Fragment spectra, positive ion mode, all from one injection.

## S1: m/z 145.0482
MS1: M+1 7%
42.0338 (75),
43.0176 (36) = C2H3O+,
57.0331 (80) = C3H5O+,
71.0479 (100) = C4H7O+,
77.0388 (70)
ID: The ion is C6H9O4+. Observed at 4.6 min. Energy setting: 20.

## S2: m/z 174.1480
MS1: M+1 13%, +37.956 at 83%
41.0388 (7) = C3H5+,
44.0492 (24) = C2H6N+,
45.0365 (8),
45.0572 (40),
55.0574 (7),
57.0341 (6),
58.0392 (7),
58.0651 (98) = C3H8N+,
59.0727 (45),
60.0809 (100) = C3H10N+,
68.0470 (1),
69.0699 (13) = C5H9+,
70.0647 (22) = C4H8N+,
71.0619 (8),
73.0646 (13) = C4H9O+,
84.9104 (1),
101.9408 (1),
148.0248 (1),
174.1502 (29)
ID: The ion is C9H20NO2+. Class: Carboxylic acids and derivatives. Observed at 4.6 min. Energy setting: 20.

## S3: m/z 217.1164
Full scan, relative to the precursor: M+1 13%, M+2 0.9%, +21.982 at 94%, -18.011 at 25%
41.0379 (2),
43.0174 (13) = C2H3O+,
43.0555 (2),
55.0179 (1),
55.0552 (3),
56.0493 (2),
70.0646 (100) = C4H8N+,
71.0679 (3),
72.0799 (6) = C4H10N+,
88.0736 (1),
112.0743 (13) = C6H10NO+,
113.0775 (3),
115.0870 (2),
158.0803 (2),
175.1031 (1)
ID: The ion is C9H17N2O4+. Observed at 4.7 min. Energy setting: 20.

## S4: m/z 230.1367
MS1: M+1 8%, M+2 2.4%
41.0382 (8) = C3H5+,
42.0327 (9) = C2H4N+,
43.0174 (40) = C2H3O+,
44.0487 (34) = C2H6N+,
45.0336 (9) = C2H5O+,
53.0379 (13) = C4H5+,
55.0167 (9) = C3H3O+,
56.0490 (9) = C3H6N+,
58.0647 (13) = C3H8N+,
60.0801 (38) = C3H10N+,
60.0918 (12),
69.0330 (23) = C4H5O+,
69.0580 (23),
70.0645 (47) = C4H8N+,
71.0674 (11),
84.0801 (100) = C5H10N+,
85.0272 (94) = C4H5O2+,
86.0308 (11),
109.0639 (10) = C7H9O+,
120.0818 (12),
138.0544 (12),
138.1241 (7),
142.0292 (11),
142.0847 (36) = C7H12NO2+,
171.0635 (12) = C8H11O4+,
184.1044 (8),
212.1022 (11) = C11H16O4+•,
230.1371 (12) = precursor
ID: acylcarnitine; CAR 4:1; C11H19NO4; [M+H]+. Observed at 4.7 min. Energy setting: 20.

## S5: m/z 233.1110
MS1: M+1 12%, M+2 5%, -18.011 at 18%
42.0342 (12) = C2H4N+,
43.0180 (44) = C2H3O+,
44.0490 (16) = C2H6N+,
45.0342 (10),
46.0283 (37) = CH4NO+,
55.0540 (57) = C4H7+,
57.0332 (14) = C3H5O+,
57.0591 (8),
57.0653 (15),
59.0485 (9) = C3H7O+,
70.0286 (40) = C3H4NO+,
72.0808 (100) = C4H10N+,
73.0829 (16),
74.0229 (24) = C2H4NO2+,
83.0721 (8),
88.0448 (14),
89.0454 (8),
98.0606 (7),
109.0310 (7),
111.0265 (7),
144.0889 (9),
152.0698 (8) = C8H10NO2+,
159.0719 (9),
164.0537 (11) = C5H10NO5+,
169.0969 (13) = C8H13N2O2+,
176.0543 (8) = C6H10NO5+,
187.1074 (11),
192.0505 (12)
ID: The ion is C9H17N2O5+. Observed at 4.7 min. Energy setting: 20.
Ranked candidates for C9H16N2O5 [M+H]+: H-val-asp-oh, CC(C)C(N)C(=O)NC(CC(=O)O)C(=O)O (0.09); Aspartyl-Valine, CC(C)C(NC(=O)C(N)CC(=O)O)C(=O)O (0.06); CC(C)C(NC(=O)CC(N)C(=O)O)C(=O)O (0.06); not listed (0.79)

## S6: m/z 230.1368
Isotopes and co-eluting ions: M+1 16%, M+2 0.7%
41.0389 (19) = C3H5+,
42.0328 (29) = C2H4N+,
42.0655 (15),
45.0322 (11) = C2H5O+,
45.0577 (22),
53.0378 (18) = C4H5+,
56.0497 (14) = C3H6N+,
57.0330 (31) = C3H5O+,
58.0653 (27) = C3H8N+,
60.0805 (50) = C3H10N+,
62.0603 (12) = C2H8NO+,
68.0482 (4),
69.0330 (22) = C4H5O+,
70.0644 (50) = C4H8N+,
71.0319 (10),
76.0393 (9) = C2H6NO2+,
81.0325 (7) = C5H5O+,
84.0803 (35) = C5H10N+,
85.0277 (100) = C4H5O2+,
90.0547 (5) = C3H8NO2+,
93.0536 (2),
114.0495 (9),
124.0745 (9) = C7H10NO+,
146.0338 (7),
153.0636 (10),
171.0632 (29) = C8H11O4+,
182.0800 (13) = C9H12NO3+,
189.1028 (3)
ID: acylcarnitine; CAR 4:1; C11H19NO4; [M+H]+. Double-bond position and branching are not determined. Observed at 4.7 min. Energy setting: 20.

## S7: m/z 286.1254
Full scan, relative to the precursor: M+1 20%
41.0378 (8) = C3H5+,
44.0498 (19) = C2H6N+,
44.9977 (14) = CHO2+,
51.0248 (8),
55.0545 (9) = C4H7+,
57.0328 (27) = C3H5O+,
58.0645 (13) = C3H8N+,
60.0803 (52) = C3H10N+,
69.0326 (16) = C4H5O+,
70.0363 (9),
70.0633 (15),
72.0817 (8),
74.0055 (8),
79.0170 (10) = C5H3O+,
84.0812 (15),
85.0281 (100) = C4H5O2+,
86.0319 (12),
125.0224 (53) = C6H5O3+,
130.0479 (7),
138.0889 (9),
154.0176 (10),
192.0323 (7),
196.0033 (8),
209.0421 (81) = C10H9O5+,
210.0468 (13),
227.0549 (18),
268.0613 (8),
286.1286 (25) = precursor
ID: The ion is C13H20NO6+. Observed at 4.6 min. Energy setting: 20.

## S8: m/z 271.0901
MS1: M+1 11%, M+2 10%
41.0380 (12) = C3H5+,
43.0183 (15) = C2H3O+,
43.0320 (5),
44.0485 (4) = C2H6N+,
45.0328 (12) = C2H5O+,
54.0342 (5) = C3H4N+,
55.0170 (35) = C3H3O+,
55.0389 (4),
56.0494 (9) = C3H6N+,
57.0332 (46) = C3H5O+,
59.0489 (12) = C3H7O+,
61.0294 (9),
66.0336 (10) = C4H4N+,
69.0321 (6) = C4H5O+,
70.0652 (12) = C4H8N+,
73.0288 (9) = C3H5O2+,
86.0612 (5),
122.0228 (86) = C6H4NO2+,
133.0487 (8) = C5H9O4+,
139.0489 (100) = C6H7N2O2+,
140.0528 (13),
142.0302 (5),
160.0750 (5) = C10H10NO+,
163.0628 (6),
167.0137 (6),
176.1238 (5),
236.0907 (6),
259.1469 (5)
ID: Likely formula C11H14N2O6 ([M+H]+, ion C11H15N2O6+). Observed at 4.6 min. Energy setting: 20.

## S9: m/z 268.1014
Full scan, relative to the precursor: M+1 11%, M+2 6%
43.0176 (9) = C2H3O+,
45.0339 (4) = C2H5O+,
53.0014 (2),
55.0165 (4) = C3H3O+,
55.0552 (3),
56.0487 (2),
67.0283 (2),
68.0488 (2),
69.0328 (2),
72.0794 (2),
73.0283 (3),
94.0397 (2),
97.0500 (2),
117.0308 (2),
119.0339 (12),
120.0361 (4),
133.0477 (2),
133.0677 (2),
136.0607 (100) = C5H6N5+,
137.0562 (6),
147.0394 (2),
155.0890 (2),
165.0639 (2),
165.1063 (3),
166.0856 (2),
177.0596 (2),
193.0964 (5),
268.0994 (2) = precursor
ID: Likely formula C10H13N5O4 ([M+H]+, ion C10H14N5O4+). Class: Purine nucleosides. Observed at 4.5 min. Energy setting: 20.
Ranked candidates for C10H13N5O4 [M+H]+: Adenosine, Nc1ncnc2c1ncn2C1OC(CO)C(O)C1O (0.30); Nc1ncnc2c1ncn2C(CO)OC(C=O)CO (0.05); 4-(6-aminopurin-9-yl)-2-(hydroxymethyl)oxolane-3,4-diol, Nc1ncnc2c1ncn2C1(O)COC(CO)C1O (0.05); 2-(hydroxymethyl)-5-(2-imino-1H-purin-9-yl)oxolane-3,4-diol, N=c1nc2c(c[nH]1)ncn2C1OC(CO)C(O)C1O (0.03); not listed (0.57)

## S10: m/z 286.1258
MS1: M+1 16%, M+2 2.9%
44.0498 (4),
45.0570 (6),
57.0332 (6) = C3H5O+,
58.0651 (5) = C3H8N+,
60.0432 (3),
60.0802 (28) = C3H10N+,
69.0329 (1),
85.0276 (50) = C4H5O2+,
85.0480 (2),
100.0720 (2),
111.0656 (2),
125.0222 (63) = C6H5O3+,
126.0257 (10),
129.0765 (1),
133.0717 (2),
143.0318 (3),
144.1004 (14) = C7H14NO2+,
192.0861 (2),
209.0430 (100) = C10H9O5+,
210.0462 (10),
210.1272 (1),
227.0539 (15) = C10H11O6+,
228.0552 (1),
269.1501 (2),
269.1946 (1),
286.1253 (33) = precursor
ID: Likely formula C13H19NO6 ([M+H]+, ion C13H20NO6+). Observed at 4.6 min. Energy setting: 20.
Ranked candidates for C13H19NO6 [M+H]+: 5-hydroxymethyl-2-furoylcarnitine, C[N+](C)(C)CC(CC(=O)[O-])OC(=O)c1ccc(CO)o1 (0.51); C=C(C(=C)C(=O)OC(CC(=O)[O-])C[N+](C)(C)C)C(=O)O (0.06); not listed (0.43)

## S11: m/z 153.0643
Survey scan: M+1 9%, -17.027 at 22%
41.0258 (10),
42.0343 (36) = C2H4N+,
43.0299 (4),
44.0138 (5) = CH2NO+,
50.0147 (2),
51.0219 (13) = C4H3+,
53.0384 (16) = C4H5+,
54.0325 (8) = C3H4N+,
55.0555 (6),
65.0386 (8) = C5H5+,
66.0312 (8),
67.0415 (4),
69.0221 (1),
70.0670 (4),
78.0331 (5) = C5H4N+,
92.0493 (7) = C6H6N+,
108.0430 (13) = C6H6NO+,
109.0278 (5) = C6H5O2+,
110.0581 (13),
126.0533 (7) = C6H8NO2+,
127.0580 (7),
153.0647 (100) = precursor
ID: [M+H]+ of C7H8N2O2: N1-Methyl-2-pyridone-5-carboxamide, Cn1cc(C(N)=O)ccc1=O. Observed at 4.6 min. Energy setting: 20.
Ranked candidates for C7H8N2O2 [M+H]+: N1-Methyl-2-pyridone-5-carboxamide, Cn1cc(C(N)=O)ccc1=O (0.94); not listed (0.06)

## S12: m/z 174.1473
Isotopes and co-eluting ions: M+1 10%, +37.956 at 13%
41.0429 (4),
42.0333 (6) = C2H4N+,
43.0176 (7) = C2H3O+,
44.0492 (12) = C2H6N+,
45.0366 (4),
45.0579 (2),
55.0533 (4),
58.0647 (59) = C3H8N+,
59.0475 (4),
59.0720 (30),
60.0804 (100) = C3H10N+,
69.0692 (11) = C5H9+,
69.0935 (3),
70.0638 (18) = C4H8N+,
70.0718 (4),
71.0478 (7) = C4H7O+,
71.0677 (3),
115.0852 (2),
116.0687 (3),
174.1492 (4) = precursor
ID: The ion is C9H20NO2+. Class: Carboxylic acids and derivatives. Observed at 4.7 min. Energy setting: 20.

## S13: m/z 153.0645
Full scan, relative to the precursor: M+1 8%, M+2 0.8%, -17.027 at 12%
41.0249 (10),
42.0335 (66) = C2H4N+,
42.0416 (19),
43.0185 (22) = C2H3O+,
44.0131 (50) = CH2NO+,
45.0160 (32),
51.0226 (76) = C4H3+,
52.0183 (16) = C3H2N+,
53.0380 (73) = C4H5+,
54.0360 (7),
65.0380 (34) = C5H5+,
66.0322 (16),
67.0410 (43),
70.0283 (17) = C3H4NO+,
70.0642 (23) = C4H8N+,
80.0500 (22),
82.0648 (25) = C5H8N+,
108.0424 (22),
109.0461 (3),
110.0594 (40) = C6H8NO+,
111.0623 (8),
122.0238 (28),
125.0652 (7),
126.0536 (19) = C6H8NO2+,
135.9881 (3),
136.8711 (3),
153.0644 (100) = precursor
ID: [M+H]+ of C7H8N2O2: N1-Methyl-2-pyridone-5-carboxamide, Cn1cc(C(N)=O)ccc1=O, or an isomer much like it. Class: Pyridines and derivatives. Observed at 4.6 min. Energy setting: 20.
Ranked candidates for C7H8N2O2 [M+H]+: N1-Methyl-2-pyridone-5-carboxamide, Cn1cc(C(N)=O)ccc1=O (0.47); not listed (0.53)

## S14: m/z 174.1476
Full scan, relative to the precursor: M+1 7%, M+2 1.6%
41.0386 (9) = C3H5+,
42.0335 (5) = C2H4N+,
44.0497 (24) = C2H6N+,
45.0348 (9),
45.0567 (16),
55.0555 (14),
58.0646 (53) = C3H8N+,
59.0720 (14),
60.0806 (100) = C3H10N+,
61.0648 (2),
69.0694 (13) = C5H9+,
70.0653 (17) = C4H8N+,
71.0712 (5),
80.0488 (6) = C5H6N+,
87.1026 (1),
131.0663 (5),
141.9352 (1)
ID: The ion is C9H20NO2+. Class: Carboxylic acids and derivatives. Observed at 4.7 min. Energy setting: 20.

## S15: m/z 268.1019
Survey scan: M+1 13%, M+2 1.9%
41.0378 (7),
42.0335 (8),
43.0176 (6),
45.0436 (2),
46.0279 (2),
46.0366 (2),
55.0177 (6) = C3H3O+,
57.0333 (11) = C3H5O+,
59.0494 (2),
67.9866 (2),
68.0488 (2),
69.0598 (3),
73.0270 (2) = C3H5O2+,
84.0813 (3),
104.0511 (2),
115.0368 (3),
119.0365 (7),
129.0584 (2),
136.0608 (100) = C5H6N5+,
137.0585 (2),
137.0669 (2),
166.0859 (2),
171.0644 (2),
193.0935 (3),
200.0772 (2),
252.1419 (3),
255.1220 (2),
268.1009 (2) = precursor
ID: Level 3: C10H13N5O4 | [M+H]+ | Adenosine or isomer | Nc1ncnc2c1ncn2C1OC(CO)C(O)C1O. Class: Nucleosides, nucleotides, and analogues / Purine nucleosides. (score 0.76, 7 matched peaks). Observed at 4.5 min. Energy setting: 20.

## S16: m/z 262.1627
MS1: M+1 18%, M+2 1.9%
43.0183 (2),
44.0488 (2),
57.0337 (3),
58.0644 (3),
59.0485 (33) = C3H7O+,
60.0803 (57) = C3H10N+,
61.0841 (2),
85.0278 (100) = C4H5O2+,
86.0310 (3),
136.0754 (3),
144.1006 (6) = C7H14NO2+,
145.0486 (27) = C6H9O4+,
145.1042 (1),
146.0511 (3),
185.0800 (6) = C9H13O4+,
204.1211 (3),
216.0311 (4),
217.0331 (1),
262.1631 (60) = precursor
ID: acylcarnitine; CAR 5:0;O; C12H23NO5; [M+H]+. Observed at 4.6 min. Energy setting: 20.

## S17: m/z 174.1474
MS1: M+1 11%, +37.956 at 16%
41.0394 (13),
42.0329 (3),
43.0177 (3),
44.0488 (29) = C2H6N+,
45.0337 (23) = C2H5O+,
45.0568 (7),
55.0551 (3),
56.0556 (2),
57.0335 (7) = C3H5O+,
58.0648 (53) = C3H8N+,
59.0505 (4),
59.0727 (43),
60.0804 (100) = C3H10N+,
61.0848 (7),
69.0301 (2),
70.0650 (34) = C4H8N+,
70.0748 (6),
70.0891 (5),
71.0517 (4),
73.0648 (4) = C4H9O+,
112.0756 (2),
129.1073 (5),
146.0578 (6),
174.1478 (12) = precursor
ID: The ion is C9H20NO2+. Observed at 4.7 min. Energy setting: 20.

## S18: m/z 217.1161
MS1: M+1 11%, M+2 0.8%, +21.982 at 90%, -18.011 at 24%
41.0388 (4),
42.0416 (1),
43.0179 (18) = C2H3O+,
43.0544 (2),
55.0541 (5) = C4H7+,
57.0322 (1),
59.0494 (1),
69.0324 (1),
70.0648 (100) = C4H8N+,
71.0480 (1),
71.0689 (3),
72.0822 (1),
74.0222 (1),
100.0740 (1),
112.0751 (19) = C6H10NO+,
114.0908 (1),
115.0860 (2),
116.0697 (2),
129.1033 (2),
134.0708 (1),
157.0957 (1),
158.0787 (1),
175.1067 (4) = C7H15N2O3+
ID: The ion is C9H17N2O4+. Class: Carboxylic acids and derivatives. Observed at 4.7 min. Energy setting: 20.

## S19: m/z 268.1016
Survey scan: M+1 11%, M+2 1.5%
41.0380 (2),
43.0176 (1),
45.0339 (1) = C2H5O+,
55.0171 (2) = C3H3O+,
56.0485 (1),
57.0334 (5) = C3H5O+,
58.0345 (2),
61.0274 (2),
69.0335 (1) = C4H5O+,
73.0285 (2) = C3H5O2+,
94.0388 (1) = C4H4N3+,
119.0342 (14) = C5H3N4+,
120.0368 (2),
134.0451 (1),
136.0601 (100),
137.0629 (4),
213.1220 (1),
221.0428 (1),
268.1042 (2) = precursor
ID: [M+H]+, C10H13N5O4, n1cn(C2OC(CO)C(O)C2O)c2ncnc(N)c12, Adenosine [level 2]. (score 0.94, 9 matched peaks). Observed at 4.6 min. Energy setting: 20.

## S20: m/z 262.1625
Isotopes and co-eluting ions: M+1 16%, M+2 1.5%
44.0486 (1),
46.0644 (2),
55.0537 (1),
58.0662 (1),
59.0489 (35) = C3H7O+,
59.0722 (2),
60.0804 (56) = C3H10N+,
61.0835 (3),
84.0806 (1),
85.0278 (100) = C4H5O2+,
86.0320 (3),
101.0543 (1),
136.0745 (4),
144.1004 (8) = C7H14NO2+,
145.0485 (29) = C6H9O4+,
185.0813 (6),
204.1226 (3),
216.0310 (2),
262.1632 (62) = precursor
ID: CAR 5:0;O, C12H23NO5, [M+H]+; acylcarnitine by its class-specific fragments. Observed at 4.6 min. Energy setting: 20.

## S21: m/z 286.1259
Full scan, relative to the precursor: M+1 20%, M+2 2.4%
43.0174 (2),
45.0568 (2),
51.0279 (3),
55.0556 (2),
57.0331 (12) = C3H5O+,
57.0688 (2),
59.0630 (2),
60.0805 (38) = C3H10N+,
61.0835 (2),
69.0702 (2),
84.0802 (3),
85.0274 (77) = C4H5O2+,
97.0263 (4),
98.0327 (3),
117.0552 (3),
125.0222 (62) = C6H5O3+,
126.0260 (7),
129.0762 (3),
135.0530 (3),
144.0995 (5),
148.1093 (2),
159.0575 (3),
209.0428 (100) = C10H9O5+,
209.0694 (2),
210.0456 (16),
217.0759 (2),
227.0533 (12) = C10H11O6+,
286.1261 (42) = precursor
ID: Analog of CAR 6:1;O2; mass difference -4.0313, -H4. 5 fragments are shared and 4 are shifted. Likely C13H19NO6, observed as [M+H]+. The link is tentative. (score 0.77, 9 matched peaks). Observed at 4.6 min. Energy setting: 20.

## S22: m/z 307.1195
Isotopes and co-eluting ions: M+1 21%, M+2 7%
42.0337 (48) = C2H4N+,
43.0175 (27) = C2H3O+,
43.0371 (11),
54.0334 (8) = C3H4N+,
57.0697 (6) = C4H9+,
60.0800 (23) = C3H10N+,
70.0648 (8) = C4H8N+,
83.0487 (19) = C5H7O+,
84.0425 (13),
85.0290 (19),
101.0733 (6),
108.0455 (6),
114.0392 (7),
116.0871 (7),
122.0694 (57) = C6H8N3+,
132.0850 (6),
144.0471 (29) = C6H10NOS+,
153.0651 (15) = C7H9N2O2+,
154.0679 (21) = C8H12NS+,
160.0746 (9) = C10H10NO+,
164.0811 (100) = C8H10N3O+,
165.0854 (9),
185.0795 (27),
225.0883 (6),
243.1163 (6),
244.1153 (10),
244.1525 (57),
245.1465 (6)
ID: Likely formula C14H19N4O2S ([M]+, ion C14H19N4O2S+). Class: Diazines. Observed at 4.7 min. Energy setting: 20.
Ranked candidates for C14H19N4O2S [M]+: CC(=O)Nc1nc(C)ncc1C[n+]1csc(CCO)c1C (in silico) (0.13); CC(=O)OCCc1sc[n+](Cc2cnc(C)nc2N)c1C (0.08); not listed (0.79)

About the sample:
Source: Homo sapiens
Mass spectrometer: Bruker TIMS tof MS
Extract: FASP residue (concentrate)
Material: urine
Sample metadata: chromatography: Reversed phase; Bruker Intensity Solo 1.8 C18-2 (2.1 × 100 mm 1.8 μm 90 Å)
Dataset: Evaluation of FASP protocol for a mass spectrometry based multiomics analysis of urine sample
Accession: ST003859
